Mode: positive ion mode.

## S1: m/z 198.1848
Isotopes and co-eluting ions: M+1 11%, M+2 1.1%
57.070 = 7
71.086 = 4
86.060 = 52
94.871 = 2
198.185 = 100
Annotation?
C12H24NO+; most likely C12H23NO as [M+H]+. No structure assigned. Retention time: 0.8 min. Collision energy 50.
Annotated peaks: 57.070 C4H9+; 71.086 C5H11+; 86.060 C4H8NO+; 198.185 C12H24NO+ precursor
Structure candidates, most likely first: N-Octyl-2-pyrrolidone, CCCCCCCCN1CCCC1=O as [M+H]+ (0.08); 4-(octylamino)butanoic acid, CCCCCCCCNCCCC(=O)O as [M+H-H2O]+ (0.06); other (0.86)

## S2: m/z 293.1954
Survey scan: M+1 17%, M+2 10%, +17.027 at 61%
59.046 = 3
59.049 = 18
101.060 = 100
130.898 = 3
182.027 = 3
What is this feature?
The ion is C14H29O6+. Retention time: 0.8 min. Collision energy 50.
Annotated peaks: 59.049 C3H7O+; 101.060 C5H9O2+

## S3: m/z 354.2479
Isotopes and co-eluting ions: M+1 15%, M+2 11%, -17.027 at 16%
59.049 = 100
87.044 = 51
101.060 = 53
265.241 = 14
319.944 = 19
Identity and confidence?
The ion is C16H36NO7+. Retention time: 0.8 min. Collision energy 50.
Annotated peaks: 59.049 C3H7O+; 87.044 C4H7O2+; 101.060 C5H9O2+

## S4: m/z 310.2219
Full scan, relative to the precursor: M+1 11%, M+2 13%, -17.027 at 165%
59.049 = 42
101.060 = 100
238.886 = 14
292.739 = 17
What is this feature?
The ion is C14H32NO6+. Retention time: 0.8 min. Collision energy 50.
Annotated peaks: 59.049 C3H7O+; 101.060 C5H9O2+

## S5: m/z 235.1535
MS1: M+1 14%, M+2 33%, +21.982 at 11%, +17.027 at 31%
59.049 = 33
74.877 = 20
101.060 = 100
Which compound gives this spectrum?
The ion is C11H23O5+. Retention time: 0.8 min. Collision energy 50.
Annotated peaks: 59.049 C3H7O+; 101.060 C5H9O2+

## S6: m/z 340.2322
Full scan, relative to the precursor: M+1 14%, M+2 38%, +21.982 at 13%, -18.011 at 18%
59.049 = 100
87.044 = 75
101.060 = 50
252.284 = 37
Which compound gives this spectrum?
The ion is C15H34NO7+. This ion alone may not settle the call. Retention time: 0.8 min. Collision energy 50.
Annotated peaks: 59.049 C3H7O+; 87.044 C4H7O2+; 101.060 C5H9O2+

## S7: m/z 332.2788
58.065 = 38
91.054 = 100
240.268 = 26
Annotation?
The ion is C18H38NO4+. Class: Fatty Acyls. Retention time: 0.8 min. Collision energy 50.
Annotated peaks: 91.054 C7H7+; 240.268 C16H34N+

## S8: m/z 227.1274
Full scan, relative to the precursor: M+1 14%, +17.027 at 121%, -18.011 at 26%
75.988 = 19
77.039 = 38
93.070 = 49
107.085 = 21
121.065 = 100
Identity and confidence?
C12H19O4+; most likely C12H18O4 as [M+H]+. No structure assigned. Retention time: 0.8 min. Collision energy 50.
Annotated peaks: 77.039 C6H5+; 93.070 C7H9+; 107.085 C8H11+; 121.065 C8H9O+
Structure candidates for C12H18O4 [M+H]+, most likely first: 2-[2-(2-phenoxyethoxy)ethoxy]ethanol, OCCOCCOCCOc1ccccc1 (0.15); 3-[4-(2-methoxyethyl)phenoxy]propane-1,2-diol, COCCc1ccc(OCC(O)CO)cc1 (0.03); other (0.82)

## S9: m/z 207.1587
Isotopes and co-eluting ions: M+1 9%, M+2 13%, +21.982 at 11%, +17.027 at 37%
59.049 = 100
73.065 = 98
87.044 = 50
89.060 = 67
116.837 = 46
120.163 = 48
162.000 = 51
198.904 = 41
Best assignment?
The ion is C10H23O4+. Retention time: 0.8 min. Collision energy 50.
Annotated peaks: 59.049 C3H7O+; 73.065 C4H9O+; 87.044 C4H7O2+; 89.060 C4H9O2+
Structure candidates for C10H22O4 [M+H]+, most likely first: CCCOCCCOCCOCCO (in silico) (0.13); COCC(C)OCC(C)OCC(C)O (0.03); other (0.84)

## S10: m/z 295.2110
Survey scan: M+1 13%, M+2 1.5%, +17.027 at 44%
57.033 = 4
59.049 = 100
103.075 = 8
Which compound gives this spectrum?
C14H31O6+; most likely C14H30O6 as [M+H]+. No structure assigned. Class: Organooxygen compounds. Retention time: 0.9 min. Collision energy 50.
Annotated peaks: 57.033 C3H5O+; 59.049 C3H7O+; 103.075 C5H11O2+
Structure candidates for C14H30O6 [M+H]+, most likely first: COCCOCCCOCCCOCCOCCOC (in silico) (0.08); CC(O)COCC(C)OCCOC(C)COCC(C)O (0.06); CC(O)COC(C)COCCOCC(C)OCC(C)O (0.05); OCCCOCCCOCCCOCCOCCCO (in silico) (0.03); other (0.78)

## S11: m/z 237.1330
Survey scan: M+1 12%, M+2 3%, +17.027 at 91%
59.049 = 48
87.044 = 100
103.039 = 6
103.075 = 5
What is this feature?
C10H21O6+; most likely C10H20O6 as [M+H]+. No structure assigned. Retention time: 0.9 min. Collision energy 50.
Annotated peaks: 59.049 C3H7O+; 87.044 C4H7O2+; 103.039 C4H7O3+; 103.075 C5H11O2+

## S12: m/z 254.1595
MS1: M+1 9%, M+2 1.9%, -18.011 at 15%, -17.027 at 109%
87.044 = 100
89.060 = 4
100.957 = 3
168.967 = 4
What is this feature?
The ion is C10H24NO6+. Retention time: 0.9 min. Collision energy 50.
Annotated peaks: 87.044 C4H7O2+; 89.060 C4H9O2+

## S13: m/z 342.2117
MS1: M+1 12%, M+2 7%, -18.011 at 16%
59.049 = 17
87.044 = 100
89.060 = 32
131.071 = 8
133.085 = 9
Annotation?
The ion is C14H32NO8+. Class: Organooxygen compounds. Retention time: 0.9 min. Collision energy 50.
Annotated peaks: 59.049 C3H7O+; 87.044 C4H7O2+; 89.060 C4H9O2+; 131.071 C6H11O3+; 133.085 C6H13O3+

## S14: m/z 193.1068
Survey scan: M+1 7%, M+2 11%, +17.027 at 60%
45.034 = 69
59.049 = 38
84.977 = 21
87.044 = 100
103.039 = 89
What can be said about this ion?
C8H17O5+; most likely C8H16O5 as [M+H]+. No structure assigned. Retention time: 0.9 min. Collision energy 50.
Annotated peaks: 45.034 C2H5O+; 59.049 C3H7O+; 87.044 C4H7O2+; 103.039 C4H7O3+

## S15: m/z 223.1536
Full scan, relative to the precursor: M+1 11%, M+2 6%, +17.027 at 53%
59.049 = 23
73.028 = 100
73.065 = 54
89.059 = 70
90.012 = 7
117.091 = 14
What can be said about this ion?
C10H23O5+; most likely C10H22O5 as [M+H]+. No structure assigned. Class: Organooxygen compounds. Retention time: 0.9 min. Collision energy 50.
Annotated peaks: 59.049 C3H7O+; 73.028 C3H5O2+; 73.065 C4H9O+; 89.059 C4H9O2+; 117.091 C6H13O2+
Structure candidates for C10H22O5 [M+H]+, most likely first: 3,6,9,12-Tetraoxatetradecan-1-ol, CCOCCOCCOCCOCCO (0.22); other (0.78)

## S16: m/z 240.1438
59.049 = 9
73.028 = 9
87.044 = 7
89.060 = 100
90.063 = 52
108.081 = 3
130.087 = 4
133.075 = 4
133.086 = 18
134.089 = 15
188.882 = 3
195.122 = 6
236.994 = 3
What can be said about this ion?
C9H22NO6+; most likely C9H18O6 as [M+NH4]+. No structure assigned. Retention time: 0.9 min. Collision energy 50.
Annotated peaks: 59.049 C3H7O+; 73.028 C3H5O2+; 87.044 C4H7O2+; 89.060 C4H9O2+; 133.086 C6H13O3+; 195.122 C8H19O5+
Structure candidates for C9H18O6 [M+NH4]+, most likely first: 2-[2-[2-(2-hydroxyethoxy)ethoxy]ethoxy]ethyl formate, O=COCCOCCOCCOCCO (0.39); other (0.61)

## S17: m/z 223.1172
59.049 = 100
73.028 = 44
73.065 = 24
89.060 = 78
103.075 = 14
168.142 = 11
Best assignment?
The ion is C9H19O6+. Retention time: 0.9 min. Collision energy 50.
Annotated peaks: 59.049 C3H7O+; 73.028 C3H5O2+; 73.065 C4H9O+; 89.060 C4H9O2+; 103.075 C5H11O2+

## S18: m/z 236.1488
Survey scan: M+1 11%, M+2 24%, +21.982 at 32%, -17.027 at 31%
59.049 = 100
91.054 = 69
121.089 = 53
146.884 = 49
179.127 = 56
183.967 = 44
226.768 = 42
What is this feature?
The ion is C10H22NO5+. This ion alone may not settle the call. Retention time: 0.9 min. Collision energy 50.
Annotated peaks: 59.049 C3H7O+; 91.054 C7H7+; 121.089 C8H11N+•; 179.127 C8H19O4+

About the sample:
MS platform: Thermo Orbitrap Exploris 240
Run type: blank
Project: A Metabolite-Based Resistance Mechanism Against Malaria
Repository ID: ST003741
